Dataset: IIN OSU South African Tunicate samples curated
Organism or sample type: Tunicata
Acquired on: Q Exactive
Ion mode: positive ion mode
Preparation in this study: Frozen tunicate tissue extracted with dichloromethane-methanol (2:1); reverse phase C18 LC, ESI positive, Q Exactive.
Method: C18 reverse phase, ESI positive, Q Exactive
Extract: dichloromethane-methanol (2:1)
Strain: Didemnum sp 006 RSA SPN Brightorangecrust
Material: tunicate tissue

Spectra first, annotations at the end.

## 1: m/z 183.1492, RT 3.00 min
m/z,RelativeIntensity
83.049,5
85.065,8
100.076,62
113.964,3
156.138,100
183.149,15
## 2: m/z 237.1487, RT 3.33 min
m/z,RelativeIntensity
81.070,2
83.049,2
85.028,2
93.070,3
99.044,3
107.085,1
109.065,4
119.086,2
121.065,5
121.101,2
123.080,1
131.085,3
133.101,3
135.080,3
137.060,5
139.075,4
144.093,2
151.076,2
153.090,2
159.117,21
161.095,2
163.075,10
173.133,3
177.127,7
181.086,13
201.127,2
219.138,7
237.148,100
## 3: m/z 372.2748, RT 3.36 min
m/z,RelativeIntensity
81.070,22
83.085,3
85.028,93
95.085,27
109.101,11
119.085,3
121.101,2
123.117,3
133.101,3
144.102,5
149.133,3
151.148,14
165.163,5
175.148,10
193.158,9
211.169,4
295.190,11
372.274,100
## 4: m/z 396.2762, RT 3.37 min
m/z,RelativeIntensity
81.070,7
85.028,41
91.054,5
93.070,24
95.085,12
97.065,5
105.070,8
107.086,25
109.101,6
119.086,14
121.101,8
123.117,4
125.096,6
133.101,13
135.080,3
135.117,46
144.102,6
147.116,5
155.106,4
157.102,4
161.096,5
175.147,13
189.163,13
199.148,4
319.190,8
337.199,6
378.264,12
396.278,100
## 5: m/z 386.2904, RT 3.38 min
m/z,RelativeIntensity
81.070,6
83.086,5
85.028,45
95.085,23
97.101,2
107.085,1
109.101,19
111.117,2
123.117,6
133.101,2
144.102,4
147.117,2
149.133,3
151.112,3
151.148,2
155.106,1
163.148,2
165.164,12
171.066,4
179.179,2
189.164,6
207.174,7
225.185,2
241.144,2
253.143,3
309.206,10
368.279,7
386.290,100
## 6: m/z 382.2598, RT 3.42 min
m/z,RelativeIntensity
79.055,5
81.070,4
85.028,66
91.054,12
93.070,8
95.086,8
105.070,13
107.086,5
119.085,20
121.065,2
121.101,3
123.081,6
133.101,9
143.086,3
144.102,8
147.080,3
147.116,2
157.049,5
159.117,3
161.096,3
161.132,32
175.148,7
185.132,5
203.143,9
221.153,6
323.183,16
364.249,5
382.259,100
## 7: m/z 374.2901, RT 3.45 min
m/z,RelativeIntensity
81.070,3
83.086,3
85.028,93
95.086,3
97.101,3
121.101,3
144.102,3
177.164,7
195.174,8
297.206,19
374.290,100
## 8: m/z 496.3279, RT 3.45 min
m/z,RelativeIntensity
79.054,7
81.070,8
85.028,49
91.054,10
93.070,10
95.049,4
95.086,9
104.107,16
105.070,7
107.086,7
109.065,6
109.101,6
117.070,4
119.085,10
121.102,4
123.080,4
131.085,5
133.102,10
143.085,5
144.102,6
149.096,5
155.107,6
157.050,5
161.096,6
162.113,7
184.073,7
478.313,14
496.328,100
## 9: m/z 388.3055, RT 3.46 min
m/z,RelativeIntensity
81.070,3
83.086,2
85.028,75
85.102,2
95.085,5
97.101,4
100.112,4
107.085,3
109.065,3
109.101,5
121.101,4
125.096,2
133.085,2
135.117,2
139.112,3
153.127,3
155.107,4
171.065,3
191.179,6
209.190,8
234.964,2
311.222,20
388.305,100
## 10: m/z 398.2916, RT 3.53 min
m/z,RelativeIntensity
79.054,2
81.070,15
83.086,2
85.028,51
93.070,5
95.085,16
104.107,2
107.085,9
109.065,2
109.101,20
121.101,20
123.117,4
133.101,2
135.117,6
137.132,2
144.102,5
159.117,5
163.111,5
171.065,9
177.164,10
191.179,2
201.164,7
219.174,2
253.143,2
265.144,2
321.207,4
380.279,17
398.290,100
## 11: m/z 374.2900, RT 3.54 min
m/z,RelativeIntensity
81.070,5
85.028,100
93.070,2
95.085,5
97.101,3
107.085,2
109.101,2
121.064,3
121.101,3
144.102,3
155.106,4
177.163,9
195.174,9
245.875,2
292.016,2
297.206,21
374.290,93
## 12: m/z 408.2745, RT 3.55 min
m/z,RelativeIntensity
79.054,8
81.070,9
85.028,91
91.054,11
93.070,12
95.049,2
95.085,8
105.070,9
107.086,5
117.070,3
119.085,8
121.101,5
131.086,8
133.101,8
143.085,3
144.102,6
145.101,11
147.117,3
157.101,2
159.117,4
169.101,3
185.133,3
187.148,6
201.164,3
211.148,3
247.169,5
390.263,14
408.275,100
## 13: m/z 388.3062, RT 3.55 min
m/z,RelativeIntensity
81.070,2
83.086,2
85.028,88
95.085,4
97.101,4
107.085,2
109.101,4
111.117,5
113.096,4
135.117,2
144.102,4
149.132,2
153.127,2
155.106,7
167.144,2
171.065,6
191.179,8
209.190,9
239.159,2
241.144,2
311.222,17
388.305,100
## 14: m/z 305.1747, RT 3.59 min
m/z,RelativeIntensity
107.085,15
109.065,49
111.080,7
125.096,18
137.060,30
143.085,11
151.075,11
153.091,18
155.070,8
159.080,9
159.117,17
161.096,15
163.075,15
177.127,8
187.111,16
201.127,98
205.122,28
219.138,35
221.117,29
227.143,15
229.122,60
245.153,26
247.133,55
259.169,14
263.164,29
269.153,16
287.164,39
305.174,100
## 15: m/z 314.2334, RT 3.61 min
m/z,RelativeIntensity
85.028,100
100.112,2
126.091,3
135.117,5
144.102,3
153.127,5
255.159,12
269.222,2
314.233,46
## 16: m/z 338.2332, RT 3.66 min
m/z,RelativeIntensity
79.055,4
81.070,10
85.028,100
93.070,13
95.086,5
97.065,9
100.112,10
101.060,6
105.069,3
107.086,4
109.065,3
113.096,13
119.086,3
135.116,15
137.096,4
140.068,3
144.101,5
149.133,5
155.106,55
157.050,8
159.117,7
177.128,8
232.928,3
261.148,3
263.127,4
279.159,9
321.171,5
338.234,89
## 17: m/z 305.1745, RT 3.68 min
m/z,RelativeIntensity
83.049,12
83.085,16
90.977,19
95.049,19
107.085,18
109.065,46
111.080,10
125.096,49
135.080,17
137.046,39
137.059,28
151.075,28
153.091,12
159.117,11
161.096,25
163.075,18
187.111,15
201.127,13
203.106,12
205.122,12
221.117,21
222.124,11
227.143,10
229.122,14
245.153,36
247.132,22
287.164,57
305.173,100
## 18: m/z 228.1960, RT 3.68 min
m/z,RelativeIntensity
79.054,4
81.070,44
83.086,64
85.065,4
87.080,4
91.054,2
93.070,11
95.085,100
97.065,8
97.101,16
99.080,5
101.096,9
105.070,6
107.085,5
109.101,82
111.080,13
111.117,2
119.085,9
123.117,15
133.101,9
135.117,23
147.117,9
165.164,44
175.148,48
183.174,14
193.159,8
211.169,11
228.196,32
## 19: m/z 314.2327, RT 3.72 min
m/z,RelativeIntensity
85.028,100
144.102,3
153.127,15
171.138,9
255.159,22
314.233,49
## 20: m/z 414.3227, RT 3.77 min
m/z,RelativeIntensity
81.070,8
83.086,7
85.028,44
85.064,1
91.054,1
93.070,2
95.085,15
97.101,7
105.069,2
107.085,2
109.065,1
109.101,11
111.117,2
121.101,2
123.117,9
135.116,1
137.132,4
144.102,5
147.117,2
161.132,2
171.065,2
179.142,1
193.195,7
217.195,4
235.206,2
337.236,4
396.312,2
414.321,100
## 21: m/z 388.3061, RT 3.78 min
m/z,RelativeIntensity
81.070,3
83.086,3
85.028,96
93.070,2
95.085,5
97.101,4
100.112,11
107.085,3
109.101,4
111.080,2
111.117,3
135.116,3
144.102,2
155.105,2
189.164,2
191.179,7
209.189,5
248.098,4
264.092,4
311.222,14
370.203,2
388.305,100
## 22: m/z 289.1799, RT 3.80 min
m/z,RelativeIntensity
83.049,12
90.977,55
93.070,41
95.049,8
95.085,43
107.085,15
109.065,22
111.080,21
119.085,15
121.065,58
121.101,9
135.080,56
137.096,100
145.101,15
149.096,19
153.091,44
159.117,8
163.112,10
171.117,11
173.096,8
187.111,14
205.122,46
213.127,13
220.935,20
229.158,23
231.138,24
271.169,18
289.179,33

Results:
1 (183.1492): Composition C10H19N2O+; not identified further.
Annotated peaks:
- 183.149: C10H19N2O+ (precursor)
- 156.138: C9H18NO+ (loss of HCN)
- 100.076: C5H10NO+ (loss of C5H9N)
- 85.065: C5H9O+ (loss of C5H10N2)
- 83.049: C5H7O+ (loss of C5H12N2)
2 (237.1487): Composition C14H21O3+; not identified further.
Annotated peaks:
- 237.148: C14H21O3+ (precursor)
- 219.138: C14H19O2+ (loss of H2O)
- 201.127: C14H17O+ (loss of 2 H2O)
- 181.086: C10H13O3+ (loss of C4H8)
- 177.127: C12H17O+ (loss of C2H4O2)
- 173.133: C13H17+ (loss of CH2O2 + H2O)
- 163.075: C10H11O2+ (loss of C4H10O)
- 161.095: C11H13O+ (loss of C3H8O2)
- 159.117: C12H15+ (loss of C2H6O3)
- 153.090: C9H13O2+ (loss of C5H8O)
- 151.076: C9H11O2+ (loss of C5H10O)
- 139.075: C8H11O2+ (loss of C6H10O)
- 137.060: C8H9O2+ (loss of C6H12O)
- 135.080: C9H11O+ (loss of C5H10O2)
- 133.101: C10H13+ (loss of C4H8O3)
- 131.085: C10H11+ (loss of C4H10O3)
- 123.080: C8H11O+ (loss of C6H10O2)
- 121.101: C9H13+ (loss of C5H8O3)
- 121.065: C8H9O+ (loss of C6H12O2)
- 119.086: C9H11+ (loss of C5H10O3)
- 109.065: C7H9O+ (loss of C7H12O2)
- 107.085: C8H11+ (loss of C6H10O3)
- 99.044: C5H7O2+ (loss of C9H14O)
- 93.070: C7H9+ (loss of C7H12O3)
- 85.028: C4H5O2+ (loss of C10H16O)
- 83.049: C5H7O+ (loss of C9H14O2)
- 81.070: C6H9+ (loss of C8H12O3)
3 (372.2748): acylcarnitine; CAR 13:1;O; C20H37NO5; [M+H]+.
Annotated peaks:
- 372.274: C20H38NO5+ (precursor)
- 295.190: C17H27O4+ (loss of C3H11NO)
- 211.169: C13H23O2+ (loss of C7H15NO3)
- 193.158: C13H21O+ (loss of C7H17NO4)
- 175.148: C13H19+ (loss of C7H19NO5)
- 165.163: C12H21+
- 151.148: C11H19+
- 144.102: C7H14NO2+
- 109.101: C8H13+
- 95.085: C7H11+
- 85.028: C4H5O2+
- 81.070: C6H9+
4 (396.2762): Lipid: CAR 15:3;O (C22H37NO5, [M+H]+).
Annotated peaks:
- 396.278: C22H38NO5+ (precursor)
- 378.264: C22H36NO4+ (loss of H2O)
- 319.190: C19H27O4+ (loss of C3H11NO)
- 199.148: C15H19+ (loss of C7H19NO5)
- 189.163: C14H21+
- 175.147: C13H19+
- 161.096: C11H13O+
- 157.102: C12H13+
- 155.106: C9H15O2+
- 147.116: C11H15+
- 144.102: C7H14NO2+
- 135.117: C10H15+
- 135.080: C9H11O+
- 133.101: C10H13+
- 125.096: C8H13O+
- 123.117: C9H15+
- 121.101: C9H13+
- 119.086: C9H11+
- 109.101: C8H13+
- 107.086: C8H11+
- 105.070: C8H9+
- 97.065: C6H9O+
- 95.085: C7H11+
- 93.070: C7H9+
- 91.054: C7H7+
- 85.028: C4H5O2+
- 81.070: C6H9+
5 (386.2904): acylcarnitine; CAR 14:1;O; C21H39NO5; [M+H]+.
Annotated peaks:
- 386.290: C21H40NO5+ (precursor)
- 368.279: C21H38NO4+ (loss of H2O)
- 309.206: C18H29O4+ (loss of C3H11NO)
- 207.174: C14H23O+ (loss of C7H17NO4)
- 189.164: C14H21+ (loss of C7H19NO5)
- 179.179: C13H23+
- 171.066: C8H11O4+
- 165.164: C12H21+
- 151.112: C10H15O+
- 149.133: C11H17+
- 147.117: C11H15+
- 144.102: C7H14NO2+
- 123.117: C9H15+
- 109.101: C8H13+
- 97.101: C7H13+
- 95.085: C7H11+
- 85.028: C4H5O2+
- 83.086: C6H11+
- 81.070: C6H9+
6 (382.2598): [M+H]+ of CAR 14:3;O, C21H35NO5 (rule-based lipid annotation). The places of the oxygens and of any double bond are not determined.
Annotated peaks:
- 382.259: C21H36NO5+ (precursor)
- 364.249: C21H34NO4+ (loss of H2O)
- 323.183: C18H27O5+ (loss of C3H9N)
- 221.153: C14H21O2+ (loss of C7H15NO3)
- 203.143: C14H19O+ (loss of C7H17NO4)
- 185.132: C14H17+ (loss of C7H19NO5)
- 175.148: C13H19+
- 161.132: C12H17+
- 161.096: C11H13O+
- 159.117: C12H15+
- 157.049: C7H9O4+
- 147.080: C10H11O+
- 144.102: C7H14NO2+
- 133.101: C10H13+
- 123.081: C8H11O+
- 121.101: C9H13+
- 119.085: C9H11+
- 107.086: C8H11+
- 105.070: C8H9+
- 95.086: C7H11+
- 93.070: C7H9+
- 91.054: C7H7+
- 85.028: C4H5O2+
- 81.070: C6H9+
- 79.055: C6H7+
7 (374.2901): CAR 13:0;O, C20H39NO5, [M+H]+; acylcarnitine by its class-specific fragments.
Annotated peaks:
- 374.290: C20H40NO5+ (precursor)
- 297.206: C17H29O4+ (loss of C3H11NO)
- 195.174: C13H23O+ (loss of C7H17NO4)
- 177.164: C13H21+ (loss of C7H19NO5)
- 85.028: C4H5O2+
8 (496.3279): Likely formula C27H45NO7 ([M+H]+, ion C27H46NO7+).
Annotated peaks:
- 496.328: C27H46NO7+ (precursor)
- 184.073: C9H12O4+•
- 162.113: C7H16NO3+
- 161.096: C11H13O+
- 157.050: C7H9O4+
- 155.107: C9H15O2+
- 149.096: C10H13O+
- 144.102: C7H14NO2+
- 143.085: C11H11+
- 133.102: C10H13+
- 131.085: C10H11+
- 123.080: C8H11O+
- 121.102: C9H13+
- 119.085: C9H11+
- 117.070: C9H9+
- 109.101: C8H13+
- 109.065: C7H9O+
- 107.086: C8H11+
- 105.070: C8H9+
- 104.107: C5H14NO+
- 95.086: C7H11+
- 95.049: C6H7O+
- 93.070: C7H9+
- 91.054: C7H7+
- 85.028: C4H5O2+
- 81.070: C6H9+
- 79.054: C6H7+
9 (388.3055): Composition C21H42NO5+; not identified further. Class: Fatty Acyls.
Annotated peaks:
- 388.305: C21H42NO5+ (precursor)
- 311.222: C18H31O4+ (loss of C3H11NO)
- 209.190: C14H25O+ (loss of C7H17NO4)
- 191.179: C14H23+ (loss of C7H19NO5)
- 155.107: C9H15O2+
- 121.101: C9H13+
- 109.101: C8H13+
- 100.112: C6H14N+
- 97.101: C7H13+
- 95.085: C7H11+
- 85.028: C4H5O2+
10 (398.2916): acylcarnitine; CAR 15:2;O; C22H39NO5; [M+H]+.
Annotated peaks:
- 398.290: C22H40NO5+ (precursor)
- 380.279: C22H38NO4+ (loss of H2O)
- 321.207: C19H29O4+ (loss of C3H11NO)
- 253.143: C14H21O4+ (loss of C8H19NO)
- 219.174: C15H23O+ (loss of C7H17NO4)
- 201.164: C15H21+ (loss of C7H19NO5)
- 177.164: C13H21+
- 171.065: C8H11O4+
- 163.111: C11H15O+
- 159.117: C12H15+
- 144.102: C7H14NO2+
- 137.132: C10H17+
- 135.117: C10H15+
- 123.117: C9H15+
- 121.101: C9H13+
- 109.101: C8H13+
- 107.085: C8H11+
- 104.107: C5H14NO+
- 95.085: C7H11+
- 93.070: C7H9+
- 85.028: C4H5O2+
- 83.086: C6H11+
- 81.070: C6H9+
- 79.054: C6H7+
11 (374.2900): Lipid: CAR 13:0;O (C20H39NO5, [M+H]+).
Annotated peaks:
- 374.290: C20H40NO5+ (precursor)
- 297.206: C17H29O4+ (loss of C3H11NO)
- 195.174: C13H23O+ (loss of C7H17NO4)
- 177.163: C13H21+ (loss of C7H19NO5)
- 155.106: C9H15O2+
- 95.085: C7H11+
- 85.028: C4H5O2+
- 81.070: C6H9+
12 (408.2745): Fragments are those of a acylcarnitine. Mass fits CAR 16:4;O, C23H37NO5, as [M+H]+.
Annotated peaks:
- 408.275: C23H38NO5+ (precursor)
- 390.263: C23H36NO4+ (loss of H2O)
- 247.169: C16H23O2+ (loss of C7H15NO3)
- 187.148: C14H19+
- 159.117: C12H15+
- 145.101: C11H13+
- 144.102: C7H14NO2+
- 133.101: C10H13+
- 131.086: C10H11+
- 121.101: C9H13+
- 119.085: C9H11+
- 107.086: C8H11+
- 105.070: C8H9+
- 95.085: C7H11+
- 93.070: C7H9+
- 91.054: C7H7+
- 85.028: C4H5O2+
- 81.070: C6H9+
- 79.054: C6H7+
13 (388.3062): Lipid: CAR 14:0;O (C21H41NO5, [M+H]+).
Annotated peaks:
- 388.305: C21H42NO5+ (precursor)
- 311.222: C18H31O4+ (loss of C3H11NO)
- 209.190: C14H25O+ (loss of C7H17NO4)
- 191.179: C14H23+ (loss of C7H19NO5)
- 171.065: C8H11O4+
- 155.106: C9H15O2+
- 144.102: C7H14NO2+
- 113.096: C7H13O+
- 111.117: C8H15+
- 109.101: C8H13+
- 97.101: C7H13+
- 95.085: C7H11+
- 85.028: C4H5O2+
14 (305.1747): Composition C18H25O4+; not identified further.
Annotated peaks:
- 305.174: C18H25O4+ (precursor)
- 287.164: C18H23O3+ (loss of H2O)
- 269.153: C18H21O2+ (loss of 2 H2O)
- 263.164: C16H23O3+ (loss of C2H2O)
- 259.169: C17H23O2+ (loss of CH2O2)
- 247.133: C15H19O3+ (loss of C3H6O)
- 245.153: C16H21O2+ (loss of C2H4O2)
- 229.122: C15H17O2+ (loss of C3H8O2)
- 227.143: C16H19O+ (loss of C2H6O3)
- 221.117: C13H17O3+ (loss of C5H8O)
- 219.138: C14H19O2+ (loss of C4H6O2)
- 205.122: C13H17O2+ (loss of C5H8O2)
- 201.127: C14H17O+ (loss of C4H8O3)
- 187.111: C13H15O+ (loss of C5H10O3)
- 177.127: C12H17O+ (loss of C6H8O3)
- 163.075: C10H11O2+ (loss of C8H14O2)
- 161.096: C11H13O+ (loss of C7H12O3)
- 159.117: C12H15+ (loss of C6H10O4)
- 159.080: C11H11O+ (loss of C7H14O3)
- 155.070: C8H11O3+ (loss of C10H14O)
- 153.091: C9H13O2+ (loss of C9H12O2)
- 151.075: C9H11O2+ (loss of C9H14O2)
- 143.085: C11H11+ (loss of C7H14O4)
- 137.060: C8H9O2+ (loss of C10H16O2)
- 125.096: C8H13O+ (loss of C10H12O3)
- 111.080: C7H11O+ (loss of C11H14O3)
- 109.065: C7H9O+ (loss of C11H16O3)
- 107.085: C8H11+ (loss of C10H14O4)
15 (314.2334): Lipid: CAR 10:1 (C17H31NO4, [M+H]+).
Annotated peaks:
- 314.233: C17H32NO4+ (precursor)
- 255.159: C14H23O4+ (loss of C3H9N)
- 153.127: C10H17O+ (loss of C7H15NO3)
- 135.117: C10H15+ (loss of C7H17NO4)
- 85.028: C4H5O2+
16 (338.2332): Fragments are those of a acylcarnitine. Mass fits CAR 12:3, C19H31NO4, as [M+H]+.
Annotated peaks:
- 338.234: C19H32NO4+ (precursor)
- 279.159: C16H23O4+ (loss of C3H9N)
- 177.128: C12H17O+ (loss of C7H15NO3)
- 159.117: C12H15+ (loss of C7H17NO4)
- 157.050: C7H9O4+ (loss of C12H23N)
- 155.106: C9H15O2+ (loss of C10H17NO2)
- 149.133: C11H17+ (loss of C8H15NO4)
- 144.101: C7H14NO2+ (loss of C12H18O2)
- 135.116: C10H15+
- 113.096: C7H13O+
- 107.086: C8H11+
- 101.060: C5H9O2+
- 100.112: C6H14N+
- 97.065: C6H9O+
- 95.086: C7H11+
- 93.070: C7H9+
- 85.028: C4H5O2+
- 81.070: C6H9+
17 (305.1745): Composition C18H25O4+; not identified further.
Annotated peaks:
- 305.173: C18H25O4+ (precursor)
- 287.164: C18H23O3+ (loss of H2O)
- 247.132: C15H19O3+ (loss of C3H6O)
- 245.153: C16H21O2+ (loss of C2H4O2)
- 229.122: C15H17O2+ (loss of C3H8O2)
- 227.143: C16H19O+ (loss of C2H6O3)
- 222.124: C13H18O3+•
- 221.117: C13H17O3+ (loss of C5H8O)
- 205.122: C13H17O2+ (loss of C5H8O2)
- 203.106: C13H15O2+ (loss of C5H10O2)
- 201.127: C14H17O+ (loss of C4H8O3)
- 187.111: C13H15O+ (loss of C5H10O3)
- 163.075: C10H11O2+ (loss of C8H14O2)
- 161.096: C11H13O+ (loss of C7H12O3)
- 159.117: C12H15+ (loss of C6H10O4)
- 153.091: C9H13O2+ (loss of C9H12O2)
- 151.075: C9H11O2+ (loss of C9H14O2)
- 137.059: C8H9O2+ (loss of C10H16O2)
- 135.080: C9H11O+ (loss of C9H14O3)
- 125.096: C8H13O+ (loss of C10H12O3)
- 111.080: C7H11O+ (loss of C11H14O3)
- 109.065: C7H9O+ (loss of C11H16O3)
- 107.085: C8H11+ (loss of C10H14O4)
- 95.049: C6H7O+
- 83.085: C6H11+
- 83.049: C5H7O+
18 (228.1960): Composition C13H26NO2+; not identified further. Class: Fatty Acyls.
Annotated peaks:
- 228.196: C13H26NO2+ (precursor)
- 211.169: C13H23O2+ (loss of NH3)
- 193.159: C13H21O+ (loss of H2O + NH3)
- 183.174: C12H23O+ (loss of CH3NO)
- 175.148: C13H19+ (loss of 2 H2O + NH3)
- 165.164: C12H21+ (loss of CH5NO2)
- 147.117: C11H15+ (loss of C2H11NO2)
- 135.117: C10H15+ (loss of C3H11NO2)
- 133.101: C10H13+ (loss of C3H13NO2)
- 123.117: C9H15+ (loss of C4H11NO2)
- 119.085: C9H11+ (loss of C4H15NO2)
- 111.080: C7H11O+ (loss of C6H15NO)
- 109.101: C8H13+ (loss of C5H13NO2)
- 107.085: C8H11+ (loss of C5H15NO2)
- 105.070: C8H9+ (loss of C5H17NO2)
- 101.096: C6H13O+ (loss of C7H13NO)
- 99.080: C6H11O+ (loss of C7H15NO)
- 97.101: C7H13+ (loss of C6H13NO2)
- 97.065: C6H9O+ (loss of C7H17NO)
- 95.085: C7H11+ (loss of C6H15NO2)
- 93.070: C7H9+ (loss of C6H17NO2)
- 85.065: C5H9O+ (loss of C8H17NO)
- 83.086: C6H11+ (loss of C7H15NO2)
- 81.070: C6H9+ (loss of C7H17NO2)
19 (314.2327): acylcarnitine; CAR 10:1; C17H31NO4; [M+H]+.
Annotated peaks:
- 314.233: C17H32NO4+ (precursor)
- 255.159: C14H23O4+ (loss of C3H9N)
- 171.138: C10H19O2+ (loss of C7H13NO2)
- 153.127: C10H17O+ (loss of C7H15NO3)
- 85.028: C4H5O2+
20 (414.3227): CAR 16:1;O, C23H43NO5, [M+H]+; acylcarnitine by its class-specific fragments.
Annotated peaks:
- 414.321: C23H44NO5+ (precursor)
- 396.312: C23H42NO4+ (loss of H2O)
- 337.236: C20H33O4+ (loss of C3H11NO)
- 235.206: C16H27O+ (loss of C7H17NO4)
- 217.195: C16H25+ (loss of C7H19NO5)
- 193.195: C14H25+
- 161.132: C12H17+
- 144.102: C7H14NO2+
- 137.132: C10H17+
- 123.117: C9H15+
- 111.117: C8H15+
- 109.101: C8H13+
- 107.085: C8H11+
- 105.069: C8H9+
- 97.101: C7H13+
- 95.085: C7H11+
- 85.028: C4H5O2+
- 83.086: C6H11+
- 81.070: C6H9+
21 (388.3061): Lipid: CAR 14:0;O (C21H41NO5, [M+H]+).
Annotated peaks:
- 388.305: C21H42NO5+ (precursor)
- 311.222: C18H31O4+ (loss of C3H11NO)
- 209.189: C14H25O+ (loss of C7H17NO4)
- 191.179: C14H23+ (loss of C7H19NO5)
- 100.112: C6H14N+
- 95.085: C7H11+
- 85.028: C4H5O2+
22 (289.1799): Composition C18H25O3+; not identified further.
Annotated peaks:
- 289.179: C18H25O3+ (precursor)
- 271.169: C18H23O2+ (loss of H2O)
- 231.138: C15H19O2+ (loss of C3H6O)
- 229.158: C16H21O+ (loss of C2H4O2)
- 213.127: C15H17O+ (loss of C3H8O2)
- 205.122: C13H17O2+ (loss of C5H8O)
- 187.111: C13H15O+ (loss of C5H10O2)
- 173.096: C12H13O+ (loss of C6H12O2)
- 171.117: C13H15+ (loss of C5H10O3)
- 163.112: C11H15O+ (loss of C7H10O2)
- 159.117: C12H15+ (loss of C6H10O3)
- 153.091: C9H13O2+ (loss of C9H12O)
- 149.096: C10H13O+ (loss of C8H12O2)
- 145.101: C11H13+ (loss of C7H12O3)
- 137.096: C9H13O+ (loss of C9H12O2)
- 135.080: C9H11O+ (loss of C9H14O2)
- 121.101: C9H13+ (loss of C9H12O3)
- 121.065: C8H9O+ (loss of C10H16O2)
- 119.085: C9H11+ (loss of C9H14O3)
- 111.080: C7H11O+ (loss of C11H14O2)
- 109.065: C7H9O+ (loss of C11H16O2)
- 107.085: C8H11+ (loss of C10H14O3)
- 95.085: C7H11+ (loss of C11H14O3)
- 95.049: C6H7O+ (loss of C12H18O2)
- 93.070: C7H9+ (loss of C11H16O3)
- 83.049: C5H7O+
